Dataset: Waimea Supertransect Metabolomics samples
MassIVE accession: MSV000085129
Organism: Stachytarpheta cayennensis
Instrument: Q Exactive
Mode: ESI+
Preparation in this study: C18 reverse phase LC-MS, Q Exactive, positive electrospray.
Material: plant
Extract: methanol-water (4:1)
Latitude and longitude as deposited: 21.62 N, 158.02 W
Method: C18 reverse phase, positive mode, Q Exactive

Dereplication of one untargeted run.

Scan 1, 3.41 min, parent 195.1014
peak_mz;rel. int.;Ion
93.0704;0.16;C7H9+
117.0701;1.00;C9H9+ (loss of C2H6O3)
119.0857;0.15;C9H11+ (loss of C2H4O3)
135.0442;0.19;C8H7O2+ (loss of C3H8O)
135.0805;0.56;C9H11O+ (loss of C2H4O2)
145.0648;0.50;C10H9O+ (loss of CH6O2)
149.0598;0.14;C9H9O2+ (loss of C2H6O)
149.0961;0.25;C10H13O+ (loss of CH2O2)
177.0910;0.37;C11H13O2+ (loss of H2O)
195.1017;0.11;precursor
Result: Composition C11H15O3+; not identified further.

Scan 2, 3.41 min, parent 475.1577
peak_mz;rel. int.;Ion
149.0962;0.05;C10H13O+
163.0755;0.04;
191.1436;0.05;C13H19O+
195.0654;0.06;C10H11O4+
199.0366;0.25;C10H8NaO3+
203.0679;0.04;
209.1539;0.06;C13H21O2+
213.0521;0.04;C11H10NaO3+
231.0629;1.00;C11H12NaO4+
249.0732;0.30;C11H14NaO5+
Result: Composition C22H28NaO10+; not identified further.
Chance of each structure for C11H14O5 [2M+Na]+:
- 0.30 Genipin, COC(=O)C1=COC(O)C2C(CO)=CCC12
- 0.70 not listed

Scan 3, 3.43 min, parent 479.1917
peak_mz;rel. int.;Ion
145.0648;0.12;C10H9O+
177.0910;0.21;C11H13O2+
178.0943;0.21;
185.1324;0.16;C14H17+
195.1016;0.50;C11H15O3+
196.1050;0.61;
198.1037;0.12;C14H14O+•
213.1273;1.00;C15H17O+
231.1379;0.89;C15H19O2+
317.0654;0.14;C16H13O7+
Result: Composition C24H31O10+; not identified further.

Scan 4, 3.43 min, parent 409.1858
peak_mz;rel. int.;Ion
131.0856;0.13;C10H11+
145.1012;0.21;C11H13+
173.0961;0.18;C12H13O+
173.1324;0.18;C13H17+
187.1118;0.18;C13H15O+
187.1480;0.30;C14H19+
201.1273;0.27;C14H17O+
213.1273;0.15;C15H17O+
215.1430;1.00;C15H19O+
231.1377;0.20;C15H19O2+
Result: Composition C21H29O8+; not identified further.

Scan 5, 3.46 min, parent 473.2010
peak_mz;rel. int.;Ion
85.0291;0.13;C4H5O2+
123.0807;0.17;C8H11O+
127.0392;0.13;C6H7O3+
149.0963;0.13;C10H13O+
151.0754;0.15;C9H11O2+
161.1327;0.12;C12H17+
165.1277;0.08;C11H17O+
189.1274;0.54;C13H17O+
207.1380;1.00;C13H19O2+
225.1481;0.14;C13H21O3+
Result: Composition C22H33O11+; not identified further.

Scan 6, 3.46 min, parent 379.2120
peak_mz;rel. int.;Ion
85.0290;0.54;C4H5O2+
105.0706;0.23;C8H9+
143.0857;0.39;C11H11+
145.1013;0.48;C11H13+
157.1012;0.53;C12H13+
159.1169;0.52;C12H15+
171.1167;0.63;C13H15+
199.1481;1.00;C15H19+
201.1642;0.53;C15H21+
217.1588;1.00;C15H21O+
Result: Composition C21H31O6+; not identified further.

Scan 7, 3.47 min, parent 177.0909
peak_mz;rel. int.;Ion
91.0547;0.15;C7H7+ (loss of C4H6O2)
93.0703;0.36;C7H9+ (loss of C4H4O2)
115.0545;0.07;C9H7+ (loss of C2H6O2)
117.0701;0.42;C9H9+ (loss of C2H4O2)
119.0857;0.06;C9H11+ (loss of C2H2O2)
121.0649;0.22;C8H9O+ (loss of C3H4O)
135.0804;0.15;C9H11O+ (loss of C2H2O)
145.0648;0.11;C10H9O+ (loss of CH4O)
149.0597;1.00;C9H9O2+ (loss of C2H4)
149.0957;0.07;C10H13O+ (loss of CO)
Result: Composition C11H13O2+; not identified further.

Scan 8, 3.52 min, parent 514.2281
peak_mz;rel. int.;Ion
87.0446;0.09;C4H7O2+
181.0492;0.12;C9H9O4+
198.1037;0.10;C14H14O+•
201.1271;0.10;C14H17O+
206.0812;0.30;C11H12NO3+
213.1274;0.82;C15H17O+
231.1379;0.60;C15H19O2+
249.1485;0.55;C15H21O3+
292.1178;1.00;C15H18NO5+
482.1813;0.15;
Result: Composition C24H36NO11+; not identified further.

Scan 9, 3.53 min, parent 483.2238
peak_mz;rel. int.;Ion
85.0290;0.12;C4H5O2+
159.1167;0.14;C12H15+
173.1326;0.13;C13H17+
199.1482;0.17;C15H19+
217.1587;0.28;C15H21O+
235.1693;0.23;C15H23O2+
269.0417;0.15;
275.1613;0.19;
379.0804;0.19;
483.2195;1.00;precursor
Result: Composition C24H35O10+; not identified further.

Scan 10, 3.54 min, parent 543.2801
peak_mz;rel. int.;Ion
85.0290;0.15;C4H5O2+
107.0858;0.04;
145.1012;0.06;C11H13+
159.1166;0.03;
173.1324;0.03;
175.1123;0.04;
199.1482;0.05;C15H19+
217.1587;0.22;C15H21O+
235.1692;1.00;C15H23O2+
397.2220;0.05;C21H33O7+
Result: Composition C27H43O11+; not identified further. Class: Prenol lipids.

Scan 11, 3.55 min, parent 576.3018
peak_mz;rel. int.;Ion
83.0497;0.38;C5H7O+
85.0290;1.00;C4H5O2+
129.0547;0.54;C6H9O3+
131.0856;0.35;C10H11+
145.1012;0.57;C11H13+
165.0911;0.47;C10H13O2+
187.1481;0.40;C14H19+
215.1429;0.55;C15H19O+
233.1535;0.83;C15H21O2+
251.1640;0.66;C15H23O3+
Result: Likely formula C27H42O12 ([M+NH4]+, ion C27H46NO12+).

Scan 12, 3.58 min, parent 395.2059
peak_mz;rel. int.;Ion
85.0290;0.48;C4H5O2+
97.0289;0.94;C5H5O2+
145.1011;0.44;C11H13+
157.1012;0.52;C12H13+
159.1169;0.65;C12H15+
173.1325;0.89;C13H17+
199.1481;0.62;C15H19+
215.1430;0.56;C15H19O+
217.1587;0.78;C15H21O+
233.1535;1.00;C15H21O2+
Result: Composition C21H31O7+; not identified further.

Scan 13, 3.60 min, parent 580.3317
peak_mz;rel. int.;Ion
81.0705;0.22;C6H9+
85.0290;0.22;C4H5O2+
95.0860;0.11;C7H11+
109.1015;0.08;C8H13+
127.0392;0.08;C6H7O3+
145.0496;0.12;C6H9O4+
147.1169;0.09;C11H15+
203.1795;0.49;C15H23+
221.1900;0.31;C15H25O+
239.2005;1.00;C15H27O2+
Result: Likely formula C27H46O12 ([M+NH4]+, ion C27H50NO12+).

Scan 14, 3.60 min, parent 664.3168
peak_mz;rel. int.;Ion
85.0290;0.55;C4H5O2+
105.0187;0.26;C3H5O4+
107.0857;0.23;C8H11+
119.0858;0.22;C9H11+
127.0392;0.47;C6H7O3+
145.1012;0.37;C11H13+
159.1169;0.30;C12H15+
173.1324;0.36;C13H17+
201.1637;1.00;C15H21+
219.1745;0.59;C15H23O+
Result: Likely formula C30H46O15 ([M+NH4]+, ion C30H50NO15+). Class: Prenol lipids.

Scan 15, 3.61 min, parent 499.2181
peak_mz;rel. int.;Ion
85.0290;0.43;C4H5O2+
119.0858;0.34;C9H11+
127.0391;0.37;C6H7O3+
145.1012;0.42;C11H13+
159.1168;0.37;C12H15+
173.0962;0.28;C12H13O+
173.1326;0.39;C13H17+
187.1480;0.45;C14H19+
215.1430;0.55;C15H19O+
233.1535;1.00;C15H21O2+
Result: Composition C24H35O11+; not identified further.

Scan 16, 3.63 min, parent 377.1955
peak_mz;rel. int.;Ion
85.0291;0.15;C4H5O2+
143.0855;0.38;C11H11+
145.1010;0.29;C11H13+
157.1011;0.58;C12H13+
159.1171;0.21;C12H15+
171.1166;0.40;C13H15+
199.1482;1.00;C15H19+
201.1639;0.21;C15H21+
217.1586;0.37;C15H21O+
377.1931;0.32;precursor
Result: Composition C21H29O6+; not identified further.

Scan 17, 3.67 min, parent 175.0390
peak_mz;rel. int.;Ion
91.0547;0.42;C7H7+ (loss of C3O3)
119.0494;0.44;C8H7O+ (loss of C2O2)
119.0856;0.05;
133.1013;0.03;
147.0440;1.00;C9H7O2+ (loss of CO)
165.0546;0.32;
175.0391;0.08;precursor
Result: Composition C10H7O3+; not identified further.

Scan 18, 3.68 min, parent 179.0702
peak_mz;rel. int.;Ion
91.0547;0.48;C7H7+ (loss of C3H4O3)
105.0702;0.04;
108.0572;0.02;
109.0650;0.02;
119.0493;1.00;C8H7O+ (loss of C2H4O2)
123.0805;0.07;C8H11O+ (loss of C2O2)
147.0439;0.33;C9H7O2+ (loss of CH4O)
151.0753;0.07;C9H11O2+ (loss of CO)
179.0701;0.14;precursor
Result: Composition C10H11O3+; not identified further.

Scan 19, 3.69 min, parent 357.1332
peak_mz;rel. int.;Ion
137.0598;0.82;C8H9O2+
165.0546;0.33;C9H9O3+
195.0652;0.60;C10H11O4+
247.0751;0.27;C17H11O2+
261.0909;0.32;C18H13O2+ (loss of C2H8O4)
277.0860;0.32;C18H13O3+ (loss of C2H8O3)
289.0858;0.46;C19H13O3+ (loss of CH8O3)
307.0963;1.00;C19H15O4+ (loss of CH6O2)
321.1122;0.45;C20H17O4+ (loss of 2 H2O)
339.1224;0.27;C20H19O5+ (loss of H2O)
Result: Composition C20H21O6+; not identified further.

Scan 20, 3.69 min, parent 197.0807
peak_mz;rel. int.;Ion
91.0547;0.37;C7H7+
105.0703;0.05;C8H9+ (loss of C2H4O4)
109.0652;0.04;
119.0494;1.00;C8H7O+ (loss of C2H6O3)
123.0807;0.07;C8H11O+ (loss of C2H2O3)
137.0597;0.04;C8H9O2+ (loss of C2H4O2)
147.0440;0.43;C9H7O2+ (loss of CH6O2)
151.0753;0.13;C9H11O2+ (loss of CH2O2)
165.0547;0.03;
179.0702;0.47;C10H11O3+ (loss of H2O)
Result: Likely formula C10H12O4 ([M+H]+, ion C10H13O4+).

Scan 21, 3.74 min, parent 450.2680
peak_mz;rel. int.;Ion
95.0860;0.25;C7H11+
105.0703;0.11;C8H9+
107.0859;0.21;C8H11+
109.1015;0.19;C8H13+
119.0857;0.11;C9H11+
147.1168;0.15;C11H15+
161.1324;0.11;C12H17+
201.1635;0.15;C15H21+
203.1794;1.00;C15H23+
221.1897;0.13;C15H25O+
Result: Likely formula C21H36O9 ([M+NH4]+, ion C21H40NO9+).

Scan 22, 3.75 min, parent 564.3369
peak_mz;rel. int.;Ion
83.0497;0.10;C5H7O+
85.0290;1.00;C4H5O2+
95.0860;0.11;C7H11+
109.1015;0.08;C8H13+
127.0391;0.07;C6H7O3+
129.0547;0.55;C6H9O3+
147.0651;0.16;C6H11O4+
147.1167;0.09;C11H15+
203.1794;0.61;C15H23+
221.1899;0.23;C15H25O+
Result: Likely formula C27H46O11 ([M+NH4]+, ion C27H50NO11+).

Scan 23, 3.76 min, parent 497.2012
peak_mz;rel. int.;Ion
119.0857;0.50;C9H11+
145.1012;0.63;C11H13+
159.1168;0.54;C12H15+
173.0961;0.72;C12H13O+
173.1324;0.57;C13H17+
187.1481;0.65;C14H19+
215.1429;1.00;C15H19O+
233.1535;0.77;C15H21O2+
274.1070;0.51;
275.1104;0.62;
Result: Composition C24H33O11+; not identified further.

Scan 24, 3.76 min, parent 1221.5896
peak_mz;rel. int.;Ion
83.0497;0.48;C5H7O+
85.0289;1.00;C4H5O2+
97.0289;0.58;C5H5O2+
111.0444;0.73;C6H7O2+
129.0547;0.46;C6H9O3+
187.1482;0.85;C14H19+
201.1637;0.57;C15H21+
203.1431;0.66;C14H19O+
467.3155;0.51;C30H43O4+
485.3257;0.36;C30H45O5+
Result: Composition C58H93O27+; not identified further. Class: Prenol lipids.

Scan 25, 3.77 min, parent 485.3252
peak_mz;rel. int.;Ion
95.0860;0.33;C7H11+
119.0857;0.35;C9H11+
133.1012;0.28;C10H13+
145.1011;0.45;C11H13+
159.1168;0.34;C12H15+
173.1324;0.24;C13H17+
175.1479;0.24;C13H19+
187.1481;1.00;C14H19+
201.1638;0.86;C15H21+
203.1430;0.52;C14H19O+
Result: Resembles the [M+H]+ spectrum of ilexgeninA (CC1CCC2(C(=O)O)CCC3(C)C(=CCC4C5(C)CCC(O)C(C)(C(=O)O)C5CCC43C)C2C1(C)O, m/z 503.3367); the precursor differs by -H2O. That gives C30H45O5+. Likely change: water lost: an anhydro form, or an in-source dehydration ion of the same compound. The scaffold is a hypothesis. May be an in-source fragment of 24.

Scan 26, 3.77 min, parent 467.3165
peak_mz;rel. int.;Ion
95.0860;0.54;C7H11+
107.0859;0.51;C8H11+
119.0857;0.60;C9H11+
145.1011;0.73;C11H13+
159.1168;0.80;C12H15+
187.1480;0.92;C14H19+
199.1481;0.47;C15H19+
201.1637;1.00;C15H21+
449.3047;0.52;C30H41O3+ (loss of H2O)
467.3157;0.54;precursor
Result: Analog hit: Asiatic Acid | CC1CCC2(C(=O)O)CCC3(C)C(=CCC4C5(C)CC(O)C(O)C(C)(CO)C5CCC43C)C2C1C | [M+H-H2O]+ | delta -4.0313 | -H4. Ion formula C30H43O4+. The link is tentative. Co-elutes with 24, which gives this ion as a fragment: possibly formed in the source.

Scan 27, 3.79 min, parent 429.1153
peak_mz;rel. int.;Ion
191.0316;0.03;C8H8NaO4+
192.0393;0.61;C8H9NaO4+•
203.0681;0.04;C10H12NaO3+
205.0470;0.03;C9H10NaO4+
229.0470;0.05;C11H10NaO4+
259.0576;0.06;C12H12NaO5+
260.0654;0.06;
385.1257;0.24;C19H22NaO7+ (loss of CO2)
397.0894;0.34;C19H18NaO8+ (loss of CH4O)
429.1149;1.00;precursor
Result: Likely formula C20H22O9 ([M+Na]+, ion C20H22NaO9+).

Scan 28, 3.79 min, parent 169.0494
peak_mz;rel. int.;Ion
81.0340;0.07;C5H5O+ (loss of C3H4O3)
109.0287;0.30;C6H5O2+ (loss of C2H4O2)
111.0080;0.07;C5H3O3+ (loss of C3H6O)
126.0312;0.21;C6H6O3+•
141.0545;1.00;C7H9O3+ (loss of CO)
154.0260;0.03;
169.0494;0.49;precursor
Result: Likely formula C8H8O4 ([M+H]+, ion C8H9O4+).
Chance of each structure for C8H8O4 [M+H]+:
- 0.30 2,6-Dimethoxyquinone, COC1=CC(=O)C=C(OC)C1=O
- 0.17 2,5-Dimethoxy-1,4-benzoquinone, COC1=CC(=O)C(OC)=CC1=O
- 0.09 4,5-dimethoxycyclohexa-3,5-diene-1,2-dione, COC1=CC(=O)C(=O)C=C1OC
- 0.05 3,5-dimethoxycyclohexa-3,5-diene-1,2-dione, COC1=CC(=O)C(=O)C(OC)=C1
- 0.39 not listed

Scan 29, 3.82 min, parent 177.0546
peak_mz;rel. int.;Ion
91.0547;0.14;C7H7+ (loss of C3H2O3)
93.0704;0.40;C7H9+ (loss of C3O3)
95.0496;0.06;C6H7O+ (loss of C4H2O2)
103.0546;0.03;
105.0702;0.05;C8H9+ (loss of C2O3)
121.0650;0.24;C8H9O+ (loss of C2O2)
131.0492;0.04;
145.0284;0.06;C9H5O2+ (loss of CH4O)
149.0597;1.00;C9H9O2+ (loss of CO)
177.0546;0.36;precursor
Result: Composition C10H9O3+; not identified further. Class: Benzofurans.

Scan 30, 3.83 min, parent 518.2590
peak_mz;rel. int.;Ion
107.0858;0.25;C8H11+
119.0857;0.23;C9H11+
145.1013;0.30;C11H13+
159.1168;0.44;C12H15+
173.1325;0.29;C13H17+
175.1483;0.23;C13H19+
199.1480;0.42;C15H19+
201.1637;0.68;C15H21+
217.1587;1.00;C15H21O+
235.1692;0.55;C15H23O2+
Result: Likely formula C24H36O11 ([M+NH4]+, ion C24H40NO11+).

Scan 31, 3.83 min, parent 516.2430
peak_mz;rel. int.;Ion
97.0289;0.34;C5H5O2+
145.1011;0.45;C11H13+
157.1012;0.43;C12H13+
159.1169;0.57;C12H15+
173.1325;0.72;C13H17+
187.1481;0.60;C14H19+
199.1482;0.65;C15H19+
215.1431;1.00;C15H19O+
217.1586;0.73;C15H21O+
233.1535;0.84;C15H21O2+
Result: Likely formula C24H34O11 ([M+NH4]+, ion C24H38NO11+).

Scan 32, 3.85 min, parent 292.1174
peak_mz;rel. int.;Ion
87.0446;0.03;
146.0599;0.04;C9H8NO+
174.0549;0.08;C10H8NO2+
192.0654;0.30;C10H10NO3+
214.1306;0.04;
260.0916;0.13;C14H14NO4+ (loss of CH4O)
278.1021;1.00;C14H16NO5+ (loss of CH2)
292.1177;0.15;precursor
Result: Likely formula C15H17NO5 ([M+H]+, ion C15H18NO5+).

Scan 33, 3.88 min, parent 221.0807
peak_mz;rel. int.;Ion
105.0702;0.07;C8H9+
119.0857;0.05;C9H11+
147.1168;0.05;
161.0597;0.25;C10H9O2+ (loss of C2H4O2)
162.0674;0.09;C10H10O2+•
165.0909;0.06;C10H13O2+ (loss of C2O2)
189.0546;0.27;C11H9O3+ (loss of CH4O)
203.1796;0.08;
207.0286;0.05;
221.0808;1.00;precursor
Result: Composition C12H13O4+; not identified further.

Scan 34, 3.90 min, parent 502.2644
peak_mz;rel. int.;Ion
85.0289;0.53;C4H5O2+
95.0860;0.28;C7H11+
97.0288;0.32;C5H5O2+
105.0186;0.32;C3H5O4+
107.0858;0.33;C8H11+
127.0391;0.62;C6H7O3+
145.1011;0.42;C11H13+
159.1168;0.42;C12H15+
201.1637;1.00;C15H21+
219.1742;0.40;C15H23O+
Result: Likely formula C24H36O10 ([M+NH4]+, ion C24H40NO10+). Class: Prenol lipids.

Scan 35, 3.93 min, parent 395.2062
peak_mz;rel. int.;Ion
145.1012;0.12;C11H13+
159.1167;0.14;C12H15+
161.0960;0.17;C11H13O+
173.0961;0.24;C12H13O+
187.1118;0.17;C13H15O+
187.1480;0.27;C14H19+
189.1273;0.16;C13H17O+
203.1430;0.20;C14H19O+
215.1430;0.40;C15H19O+
233.1535;1.00;C15H21O2+
Result: Composition C21H31O7+; not identified further.

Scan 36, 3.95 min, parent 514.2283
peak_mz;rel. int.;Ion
109.0651;0.63;C7H9O+
157.1012;0.11;C12H13+
173.1324;0.13;C13H17+
185.1325;0.36;C14H17+
201.1273;1.00;C14H17O+
203.1431;0.15;C14H19O+
213.1274;0.49;C15H17O+
215.1430;0.22;C15H19O+
231.1379;0.64;C15H19O2+
249.1484;0.86;C15H21O3+
Result: Likely formula C24H32O11 ([M+NH4]+, ion C24H36NO11+).

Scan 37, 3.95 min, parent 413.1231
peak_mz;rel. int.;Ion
97.0290;0.10;C5H5O2+
119.0493;0.20;C8H7O+
147.0441;0.42;C9H7O2+
161.0593;0.13;C10H9O2+
175.0390;0.50;C10H7O3+
178.1308;0.10;
179.0703;0.12;C10H11O3+
189.0545;0.33;C11H9O3+
193.0495;0.24;C10H9O4+
207.0652;1.00;C11H11O4+
Result: Composition C22H21O8+; not identified further.

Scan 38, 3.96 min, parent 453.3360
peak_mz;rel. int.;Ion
107.0859;0.19;C8H11+
119.0858;0.21;C9H11+
145.1013;0.21;C11H13+
159.1167;0.21;C12H15+
175.1481;0.23;C13H19+
187.1480;0.36;C14H19+
201.1638;0.25;C15H21+
205.1588;1.00;C14H21O+
229.0471;0.36;
247.0576;0.30;
Result: Composition C30H45O3+; not identified further.
